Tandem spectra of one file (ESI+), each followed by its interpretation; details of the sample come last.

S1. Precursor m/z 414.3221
79.0545 25% = C6H7+, 81.0701 32% = C6H9+, 83.0857 10% = C6H11+, 91.0544 19% = C7H7+, 93.0700 51% = C7H9+, 95.0856 34% = C7H11+, 105.0700 22% = C8H9+, 107.0493 9% = C7H7O+, 107.0857 29% = C8H11+, 109.1013 16% = C8H13+, 117.0700 15% = C9H9+, 119.0857 27% = C9H11+, 121.1013 100% = C9H13+, 129.0699 12% = C10H9+, 131.0857 45% = C10H11+, 133.1013 19% = C10H13+, 137.0963 34% = C9H13O+, 139.1119 20% = C9H15O+, 143.0858 12% = C11H11+, 145.1014 18% = C11H13+, 147.1170 14% = C11H15+, 149.0963 61% = C10H13O+, 149.1327 16% = C11H17+, 157.1015 12% = C12H13+, 159.1169 10% = C12H15+, 167.1069 80% = C10H15O2+, 171.1170 17% = C13H15+, 173.1326 9% = C13H17+, 175.1119 11% = C12H15O+, 181.1225 15% = C11H17O2+, 185.1172 10% = C10H17O3+, 199.1327 43% = C11H19O3+, 311.2369 14% = C22H31O+ loss of CH13NO4, 329.2477 35% = C22H33O2+ loss of CH11NO3, 343.2636 26% = C23H35O2+ loss of H9NO3, 361.2740 18% = C23H37O3+ loss of 2 H2O + NH3
C23H44NO5+; most likely C23H40O5 as [M+NH4]+. No structure assigned. Estimated probability 0.81. Eluted at 604 s.

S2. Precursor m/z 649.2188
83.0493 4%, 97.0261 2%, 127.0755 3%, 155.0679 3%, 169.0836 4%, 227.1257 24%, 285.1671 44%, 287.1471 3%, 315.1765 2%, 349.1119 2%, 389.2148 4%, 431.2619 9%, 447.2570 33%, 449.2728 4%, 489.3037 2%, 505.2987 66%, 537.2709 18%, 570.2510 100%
No annotation. Eluted at 564 s.

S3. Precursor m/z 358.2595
81.0690 7% = C6H9+, 83.0845 3%, 93.0689 3%, 95.0844 6%, 107.0845 4%, 109.1014 5% = C8H13+, 111.0443 7% = C6H7O2+, 119.0858 3%, 121.1012 4% = C9H13+, 125.0599 3%, 133.1014 4% = C10H13+, 135.1169 4% = C10H15+, 137.0600 51% = C8H9O2+, 147.1171 6% = C11H15+, 149.0966 3%, 149.1326 4% = C11H17+, 157.1014 3%, 161.0962 4% = C11H13O+ loss of C8H23NO4, 161.1325 5% = C12H17+ loss of C7H19NO5, 163.1121 4%, 165.0914 3%, 175.1121 4% = C12H15O+ loss of C7H21NO4, 179.1076 4%, 189.1278 3%, 193.1227 3%, 217.1954 6% = C16H25+ loss of C3H11NO5, 227.1801 4%, 245.1903 12% = C17H25O+ loss of C2H11NO4, 255.1748 3%, 263.2008 12% = C17H27O2+ loss of C2H9NO3, 291.1956 100% = C18H27O3+ loss of CH9NO2, 309.2062 54% = C18H29O4+ loss of CH7NO, 323.2233 6%, 326.1876 3%, 340.3009 18%, 358.2616 21% = C19H36NO5+ (precursor)
C19H36NO5+; most likely C19H32O5 as [M+NH4]+. No structure assigned. Estimated probability 0.99. Eluted at 616 s.

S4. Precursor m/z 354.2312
81.0701 14% = C6H9+, 83.0857 9% = C6H11+, 93.0700 2%, 95.0856 18% = C7H11+, 97.1013 5% = C7H13+, 109.1013 10% = C8H13+, 113.0597 3%, 123.1170 3%, 127.0754 3%, 212.2372 2%, 226.2532 20% = C15H32N+ loss of CH4O5S, 238.2530 10%, 256.2636 100% = C16H34NO+ loss of H2O4S, 274.2737 4% = C16H36NO2+ loss of SO3, 277.1434 2%, 336.2679 10%, 354.2309 14% = C16H36NO5S+ (precursor)
C16H36NO5S+; most likely C16H35NO5S as [M+H]+. No structure assigned. Estimated probability 0.96. Eluted at 579 s.

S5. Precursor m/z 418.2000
81.0700 23% = C6H9+, 83.0493 13% = C5H7O+, 93.0700 20% = C7H9+, 95.0856 22% = C7H11+, 101.0600 31% = C5H9O2+, 105.0700 16% = C8H9+, 107.0856 18% = C8H11+, 109.0649 15% = C7H9O+, 109.1014 17% = C8H13+, 111.0442 58% = C6H7O2+, 119.0861 16% = C9H11+, 121.0648 15% = C8H9O+, 121.1014 18% = C9H13+, 129.0547 55% = C6H9O3+, 133.1012 18% = C10H13+, 135.0806 16% = C9H11O+, 137.0598 35% = C8H9O2+, 143.0858 12% = C11H11+, 145.1015 18% = C11H13+, 147.0654 28% = C6H11O4+, 147.1173 12% = C11H15+, 157.1016 15% = C12H13+, 159.1177 17% = C12H15+, 171.1174 12% = C13H15+, 175.1118 12% = C12H15O+, 183.1020 26% = C10H15O3+, 187.1125 14% = C13H15O+, 195.0208 81% = C9H8O3P+, 201.1121 100% = C10H17O4+, 245.1176 14%, 251.0839 33%, 277.1436 13% = C16H21O4+ loss of C3H12NO3P, 277.1801 44% = C17H25O3+ loss of C2H8NO4P, 295.1093 75%, 295.1907 16% = C17H27O4+ loss of C2H6NO3P, 401.2212 35%
LPE 14:4, C19H32NO7P, [M+H]+; lysophosphatidylethanolamine by its class-specific fragments. The chain is known only by its carbons and double bonds. Eluted at 576 s.

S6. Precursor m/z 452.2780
79.0544 8% = C6H7+, 81.0701 18% = C6H9+, 83.0493 11% = C5H7O+, 83.0858 15% = C6H11+, 93.0700 13% = C7H9+, 95.0492 7% = C6H7O+, 95.0856 21% = C7H11+, 97.0649 9% = C6H9O+, 97.1013 9% = C7H13+, 99.0440 15% = C5H7O2+, 101.0600 12% = C5H9O2+, 105.0700 10% = C8H9+, 107.0857 16% = C8H11+, 109.1012 18% = C8H13+, 111.0804 8% = C7H11O+, 115.0757 10% = C6H11O2+, 119.0858 9% = C9H11+, 121.0648 7% = C8H9O+, 121.1015 15% = C9H13+, 123.1169 8% = C9H15+, 133.1016 13% = C10H13+, 135.0809 10% = C9H11O+, 135.1169 8% = C10H15+, 137.0965 8% = C9H13O+, 145.1016 9% = C11H13+, 149.0965 13% = C10H13O+, 155.0105 8% = C3H8O5P+, 161.0964 9% = C11H13O+, 163.0758 7% = C10H11O2+, 163.1120 7% = C11H15O+, 280.2637 8% = C18H34NO+ loss of C3H9O6P, 311.2582 100% = C19H35O3+ loss of C2H8NO4P, 317.2122 13% = C20H29O3+ loss of CH14NO4P, 357.2057 8%, 403.2122 12%, 447.3461 8%
LPE 16:1, C21H42NO7P, [M+H]+; lysophosphatidylethanolamine by its class-specific fragments. Eluted at 590 s.

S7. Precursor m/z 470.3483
79.0545 13% = C6H7+, 81.0701 33% = C6H9+, 83.0493 11% = C5H7O+, 83.0857 12% = C6H11+, 93.0701 17% = C7H9+, 95.0857 24% = C7H11+, 100.0760 22% = C5H10NO+, 107.0857 20% = C8H11+, 109.1012 23% = C8H13+, 111.0442 45% = C6H7O2+, 115.0758 24% = C6H11O2+, 119.0859 14% = C9H11+, 121.1010 21% = C9H13+, 123.0803 10% = C8H11O+, 123.1172 13% = C9H15+, 127.1121 11% = C8H15O+, 128.0708 100% = C6H10NO2+, 129.0553 13% = C6H9O3+, 135.1168 19% = C10H15+, 142.1593 87% = C9H20N+, 143.0704 24% = C7H11O3+, 145.1016 12% = C11H13+, 147.1171 12% = C11H15+, 154.1225 13% = C9H16NO+, 159.1174 10% = C12H15+, 160.0972 45% = C7H14NO3+, 161.0813 23% = C7H13O4+, 186.1492 34% = C10H20NO2+, 233.2269 13% = C17H29+, 252.1963 11% = C15H26NO2+, 279.2323 27% = C18H31O2+ loss of C8H17NO4, 284.2219 11% = C16H30NO3+ loss of C10H18O3, 311.2589 21% = C19H35O3+ loss of C7H13NO3, 328.2120 11% = C17H30NO5+ loss of C9H18O, 438.3216 16% = C25H44NO5+ loss of CH4O, 438.3728 15%
The ion is C26H48NO6+. Estimated probability 0.97. Eluted at 631 s.

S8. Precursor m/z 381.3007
81.0701 5% = C6H9+, 85.1013 2%, 89.0599 5%, 93.0700 3%, 95.0857 6% = C7H11+, 107.0857 4% = C8H11+, 109.1013 3%, 119.0857 4% = C9H11+, 121.1014 4% = C9H13+, 123.0806 6% = C8H11O+, 133.0858 2%, 133.1011 4% = C10H13+, 135.0806 2%, 135.1170 3%, 137.1327 2%, 145.1015 2%, 147.1171 3%, 149.0965 2%, 149.1327 3%, 159.1171 2%, 161.1328 4%, 163.1483 3%, 165.1276 3%, 175.1484 3%, 179.1433 7% = C12H19O+, 191.1432 5% = C13H19O+ loss of C10H22O3, 195.1230 3%, 196.1263 2%, 285.2577 3%, 303.2682 29% = C21H35O+ loss of C2H6O3, 313.2523 2%, 331.2635 100% = C22H35O2+ loss of CH6O2, 349.2746 9% = C22H37O3+ loss of CH4O, 363.2901 32% = C23H39O3+ loss of H2O, 364.3145 4%
The ion is C23H41O4+. Estimated probability 1.00. Eluted at 640 s.

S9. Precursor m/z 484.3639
79.0545 4% = C6H7+, 81.0701 9% = C6H9+, 93.0701 4% = C7H9+, 95.0857 10% = C7H11+, 96.0809 6% = C6H10N+, 107.0857 4% = C8H11+, 109.1013 12% = C8H13+, 111.0806 13% = C7H11O+, 114.0915 7% = C6H12NO+, 121.1014 4% = C9H13+, 123.1170 5% = C9H15+, 124.0758 5% = C7H10NO+, 125.0599 37% = C7H9O2+, 127.1119 8% = C8H15O+, 128.1435 82% = C8H18N+, 135.1170 6% = C10H15+, 142.0865 100% = C7H12NO2+, 143.0704 21% = C7H11O3+, 153.1276 9% = C10H17O+, 154.1228 24% = C9H16NO+, 157.0863 5% = C8H13O3+, 160.0970 5% = C7H14NO3+, 169.1226 12% = C10H17O2+, 174.1128 37% = C8H16NO3+, 175.0968 11% = C8H15O4+, 186.1491 56% = C10H20NO2+, 252.1961 11% = C15H26NO2+, 261.2215 6% = C18H29O+, 279.2319 47% = C18H31O2+, 284.2221 16% = C16H30NO3+, 310.2014 7% = C17H28NO4+ loss of C10H22O2, 310.2738 5% = C19H36NO2+ loss of C8H14O4, 311.2581 18% = C19H35O3+ loss of C8H15NO3, 342.2285 8% = C18H32NO5+ loss of C9H18O, 452.3372 4% = C26H46NO5+ loss of CH4O, 484.3612 11% = C27H50NO6+ (precursor)
The ion is C27H50NO6+. Estimated probability 0.97. Eluted at 636 s.

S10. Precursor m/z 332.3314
81.0701 1%, 91.0543 36% = C7H7+, 119.0857 1%, 120.0809 1%, 141.1274 1%, 240.2689 22% = C16H34N+ loss of C7H8, 332.3313 100% = C23H42N+ (precursor)
The ion is C23H42N+. Class: Benzene and substituted derivatives. Estimated probability 1.00. Eluted at 627 s.

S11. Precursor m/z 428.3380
79.0547 24% = C6H7+, 81.0701 41% = C6H9+, 83.0857 19% = C6H11+, 91.0544 19% = C7H7+, 93.0701 61% = C7H9+, 95.0857 47% = C7H11+, 105.0699 29% = C8H9+, 107.0857 42% = C8H11+, 109.0649 17% = C7H9O+, 109.1015 39% = C8H13+, 117.0699 20% = C9H9+, 119.0858 40% = C9H11+, 121.0650 17% = C8H9O+, 121.1013 58% = C9H13+, 123.0806 16% = C8H11O+, 131.0857 34% = C10H11+, 133.1012 44% = C10H13+, 135.1171 21% = C10H15+, 137.0961 21% = C9H13O+, 145.1016 26% = C11H13+, 147.0811 18% = C10H11O+, 147.1170 22% = C11H15+, 149.0965 36% = C10H13O+, 149.1326 21% = C11H17+, 151.1125 32% = C10H15O+, 159.1169 21% = C12H15+, 167.1069 41% = C10H15O2+, 169.1237 18%, 171.1168 18% = C13H15+, 173.1325 17% = C13H17+, 199.1333 24% = C11H19O3+, 347.2236 29%, 351.2535 20% = C21H35O4+ loss of C3H11NO, 368.2795 32% = C21H38NO4+ loss of C3H8O, 410.3821 37%, 428.3319 100%
The ion is C24H46NO5+. Estimated probability 0.95. Eluted at 637 s.

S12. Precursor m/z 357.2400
79.0545 39% = C6H7+, 81.0701 53% = C6H9+, 91.0543 84% = C7H7+, 93.0700 56% = C7H9+, 95.0856 29% = C7H11+, 105.0700 66% = C8H9+, 107.0493 22% = C7H7O+, 107.0855 36% = C8H11+, 117.0700 100% = C9H9+, 119.0856 62% = C9H11+, 121.0649 23% = C8H9O+, 121.1013 26% = C9H13+, 129.0699 36% = C10H9+, 131.0857 45% = C10H11+, 133.1013 47% = C10H13+, 135.0806 54% = C9H11O+, 143.0858 33% = C11H11+, 145.1014 43% = C11H13+, 147.0806 36% = C10H11O+, 147.1170 84% = C11H15+, 155.0857 22% = C12H11+, 157.1014 27% = C12H13+, 159.1170 30% = C12H15+ loss of C9H19NaO3, 163.0755 30% = C10H11O2+ loss of C11H23NaO, 169.1014 28% = C13H13+ loss of C8H21NaO3, 171.1171 30% = C13H15+ loss of C8H19NaO3, 183.1169 28% = C14H15+ loss of C7H19NaO3, 189.1275 86% = C13H17O+ loss of C8H17NaO2, 197.1326 22%, 209.1327 24%, 211.1483 22%, 307.2056 27%, 325.2166 34%, 339.2325 28%, 339.2876 22%, 357.2426 67% = C21H34NaO3+ (precursor)
Best formula C21H34O3 as [M+Na]+; not identified further. Eluted at 599 s.

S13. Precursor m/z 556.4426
81.0703 9% = C6H9+, 83.0858 6% = C6H11+, 85.1014 14% = C6H13+, 89.0599 44% = C4H9O2+, 93.0700 7% = C7H9+, 95.0857 8% = C7H11+, 97.1014 9% = C7H13+, 101.0963 11% = C6H13O+, 107.0854 7% = C8H11+, 109.1013 8% = C8H13+, 115.0755 6% = C6H11O2+, 115.1119 60% = C7H15O+, 117.0547 6% = C5H9O3+, 117.0912 48% = C6H13O2+, 119.0856 7% = C9H11+, 128.1438 17%, 133.0862 34% = C6H13O3+, 133.1013 15% = C10H13+, 151.1119 8% = C10H15O+, 154.1227 11% = C9H16NO+, 161.0963 6% = C11H13O+, 172.1334 6% = C9H18NO2+, 173.1540 100% = C10H21O2+, 175.1336 10% = C9H19O3+, 177.1124 10% = C8H17O4+, 179.1067 13% = C11H15O2+, 186.1492 31% = C10H20NO2+, 196.1334 13% = C11H18NO2+, 228.1604 8% = C12H22NO3+, 231.1959 9% = C13H27O3+, 279.2323 11% = C18H31O2+, 311.2577 6%, 371.2271 6% = C16H35O9+ loss of C12H27N, 447.3488 9%, 539.4164 7% = C28H59O9+ loss of NH3, 556.4446 7% = C28H62NO9+ (precursor)
The ion is C28H62NO9+. Estimated probability 1.00. Eluted at 634 s.

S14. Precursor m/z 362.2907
79.0544 8% = C6H7+, 81.0701 15% = C6H9+, 85.1013 36% = C6H13+, 88.0758 9%, 93.0699 12% = C7H9+, 95.0856 21% = C7H11+, 97.1012 11% = C7H13+, 99.0805 11% = C6H11O+, 102.0914 22%, 107.0856 14% = C8H11+, 109.1014 11% = C8H13+, 113.0962 50% = C7H13O+, 120.1020 54%, 121.1013 24% = C9H13+, 125.0962 16% = C8H13O+, 133.1012 9% = C10H13+, 135.1169 9% = C10H15+, 139.1119 27% = C9H15O+, 141.1275 10% = C9H17O+, 147.1169 13% = C11H15+, 149.0963 15% = C10H13O+, 155.1068 10% = C9H15O2+, 165.1276 17% = C11H17O+ loss of C8H23NO4, 167.1068 12% = C10H15O2+ loss of C9H25NO3, 183.1383 14% = C11H19O2+ loss of C8H21NO3, 185.1175 23% = C10H17O3+ loss of C9H23NO2, 189.1125 12% = C9H17O4+ loss of C10H23NO, 193.1225 10% = C12H17O2+ loss of C7H23NO3, 203.1276 13% = C10H19O4+ loss of C9H21NO, 217.1436 16% = C11H21O4+ loss of C8H19NO, 259.2055 14% = C18H27O+ loss of CH13NO4, 277.2162 100% = C18H29O2+ loss of CH11NO3, 291.2312 8% = C19H31O2+ loss of H9NO3, 295.2266 89% = C18H31O3+ loss of CH9NO2, 309.2422 79% = C19H33O3+ loss of 2 H2O + NH3, 327.2528 8% = C19H35O4+ loss of H2O + NH3
The ion is C19H40NO5+. Class: Fatty Acyls. Estimated probability 1.00. Eluted at 578 s.

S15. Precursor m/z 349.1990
79.0546 15% = C6H7+, 81.0701 24% = C6H9+, 83.0494 11% = C5H7O+, 91.0543 14% = C7H7+, 93.0701 24% = C7H9+, 95.0494 12% = C6H7O+, 95.0857 23% = C7H11+, 97.0648 11% = C6H9O+, 105.0700 17% = C8H9+, 107.0857 16% = C8H11+, 109.0649 13% = C7H9O+, 109.1012 16% = C8H13+, 111.0443 24% = C6H7O2+, 119.0856 20% = C9H11+, 121.0648 11% = C8H9O+, 121.1013 15% = C9H13+, 131.0858 15% = C10H11+, 133.1015 17% = C10H13+, 135.0806 11% = C9H11O+, 143.0856 13% = C11H11+, 145.1015 14% = C11H13+, 147.0805 11% = C10H11O+, 147.1171 11% = C11H15+, 149.0963 10% = C10H13O+, 157.1017 14% = C12H13+ loss of C6H17NaO5, 159.1171 14% = C12H15+ loss of C6H15NaO5, 161.0965 10% = C11H13O+ loss of C7H17NaO4, 169.1013 11% = C13H13+ loss of C5H17NaO5, 171.1168 11% = C13H15+ loss of C5H15NaO5, 183.1169 12% = C14H15+ loss of C4H15NaO5, 197.1326 10% = C15H17+ loss of C3H13NaO5, 271.1691 11% = C18H23O2+ loss of H7NaO3, 299.2001 18%, 317.1747 14%, 331.2269 18%, 349.2008 100% = C18H30NaO5+ (precursor)
C18H30NaO5+; most likely C18H30O5 as [M+Na]+. No structure assigned. Another ion of the same compound would help confirm this. Estimated probability 0.92. Eluted at 602 s.

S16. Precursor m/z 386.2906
79.0545 16% = C6H7+, 81.0701 40% = C6H9+, 91.0543 13% = C7H7+, 93.0700 40% = C7H9+, 95.0493 13% = C6H7O+, 95.0856 17% = C7H11+, 97.0649 12% = C6H9O+, 105.0700 12% = C8H9+, 107.0857 10% = C8H11+, 109.0649 15% = C7H9O+, 111.0806 28% = C7H11O+, 117.0700 11% = C9H9+, 119.0856 14% = C9H11+, 121.0649 14% = C8H9O+, 121.1013 8% = C9H13+, 129.0699 8% = C10H9+, 131.0857 14% = C10H11+, 133.1013 13% = C10H13+, 137.0599 25% = C8H9O2+, 139.0755 100% = C8H11O2+, 141.0910 12% = C8H13O2+, 143.0858 10% = C11H11+, 147.0806 10% = C10H11O+, 149.1326 11% = C11H17+, 153.0912 10% = C9H13O2+, 157.1015 10% = C12H13+, 161.0964 15% = C11H13O+, 171.1019 51% = C9H15O3+, 171.1171 11% = C13H15+, 185.0965 8% = C13H13O+, 199.1117 9% = C14H15O+ loss of C7H25NO4, 241.1954 10% = C18H25+ loss of C3H15NO5, 283.2055 16% = C20H27O+ loss of CH13NO4, 301.2159 17% = C20H29O2+ loss of CH11NO3, 315.2321 21% = C21H31O2+ loss of H9NO3, 333.2422 14% = C21H33O3+ loss of 2 H2O + NH3
The ion is C21H40NO5+. Class: Fatty Acyls. Estimated probability 1.00. Eluted at 573 s.

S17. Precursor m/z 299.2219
81.0702 4% = C6H9+, 83.0494 14% = C5H7O+, 83.0858 3% = C6H11+, 85.0649 2%, 93.0701 3%, 95.0857 9% = C7H11+, 97.1014 3%, 101.0599 43% = C5H9O2+ loss of C12H22O2, 105.0700 3%, 107.0857 3%, 109.1014 6% = C8H13+ loss of C9H18O4, 111.0443 79% = C6H7O2+ loss of C11H24O2, 119.0858 3%, 121.1015 4% = C9H13+ loss of C8H18O4, 123.0808 4% = C8H11O+ loss of C9H20O3, 123.1169 2%, 129.0548 53% = C6H9O3+ loss of C11H22O, 131.0857 2%, 133.1016 4% = C10H13+ loss of C7H18O4, 141.0912 2%, 143.0861 2%, 145.1018 3%, 147.0655 26% = C6H11O4+ loss of C11H20, 147.1169 2%, 149.1328 2%, 157.1015 2%, 169.0865 16% = C9H13O3+ loss of C8H18O, 183.1175 3%, 187.0969 17% = C9H15O4+ loss of C8H16, 197.1324 2%, 225.1294 2%, 239.1443 2%, 249.1856 5% = C16H25O2+ loss of CH6O2, 267.1391 2%, 281.1918 3%, 299.2237 100% = C17H31O4+ (precursor)
C17H31O4+; most likely C17H30O4 as [M+H]+. No structure assigned. Class: Fatty Acyls. Estimated probability 0.77. Eluted at 618 s.
Ranked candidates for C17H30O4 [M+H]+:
- C=CCOC(=O)CCCCC(=O)OCCCCCCCC (in silico), p=11%
- not listed, p=89%

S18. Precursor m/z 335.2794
79.0545 6% = C6H7+, 81.0701 10% = C6H9+, 83.0858 6% = C6H11+, 85.1014 26% = C6H13+, 89.0599 100%, 91.0544 8% = C7H7+, 93.0700 9% = C7H9+, 95.0857 12% = C7H11+, 105.0700 8% = C8H9+, 107.0704 7% = C4H11O3+, 107.0856 10% = C8H11+, 109.1014 9% = C8H13+, 119.0857 7% = C9H11+, 121.1013 8% = C9H13+, 123.0808 4% = C8H11O+, 131.0857 6% = C10H11+, 133.0861 42%, 133.1010 8% = C10H13+, 135.1169 4% = C10H15+, 145.1017 6% = C11H13+ loss of C7H26O5, 147.1169 7% = C11H15+ loss of C7H24O5, 151.0969 7% = C6H15O4+ loss of C12H24O, 151.1108 4%, 157.1015 5%, 159.1170 6% = C12H15+ loss of C6H24O5, 163.1122 4% = C11H15O+ loss of C7H24O4, 171.1170 6%, 175.1120 6%, 177.1128 6%, 183.1170 5%, 187.1118 4%, 195.1231 30% = C8H19O5+ loss of C10H20, 201.1270 4%, 285.1859 6%, 303.1961 7%, 303.2327 19%
C18H39O5+; most likely C18H38O5 as [M+H]+. No structure assigned. Class: Organooxygen compounds. Estimated probability 0.93. Eluted at 621 s.
Ranked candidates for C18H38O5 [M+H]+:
- 2-[2-[2-(2-decoxyethoxy)ethoxy]ethoxy]ethanol, CCCCCCCCCCOCCOCCOCCOCCO, p=30%
- 2-[2-[2-[2-(3-methylnonoxy)ethoxy]ethoxy]ethoxy]ethanol, CCCCCCC(C)CCOCCOCCOCCOCCO, p=7%
- 2-[2-[2-[2-(8-methylnonoxy)ethoxy]ethoxy]ethoxy]ethanol, CC(C)CCCCCCCOCCOCCOCCOCCO, p=6%
- 2-[2-[2-[2-(7-methylnonoxy)ethoxy]ethoxy]ethoxy]ethanol, CCC(C)CCCCCCOCCOCCOCCOCCO, p=3%
- not listed, p=54%

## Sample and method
Source given for the study: environmental samples
MS platform: Q Exactive
Preparation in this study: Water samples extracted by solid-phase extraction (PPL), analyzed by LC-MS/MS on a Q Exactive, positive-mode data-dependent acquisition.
Sample: extract: solid-phase extraction (PPL); material: reef seawater dissolved organic matter (PPL extract); setting: coral reef, Moorea
Dataset: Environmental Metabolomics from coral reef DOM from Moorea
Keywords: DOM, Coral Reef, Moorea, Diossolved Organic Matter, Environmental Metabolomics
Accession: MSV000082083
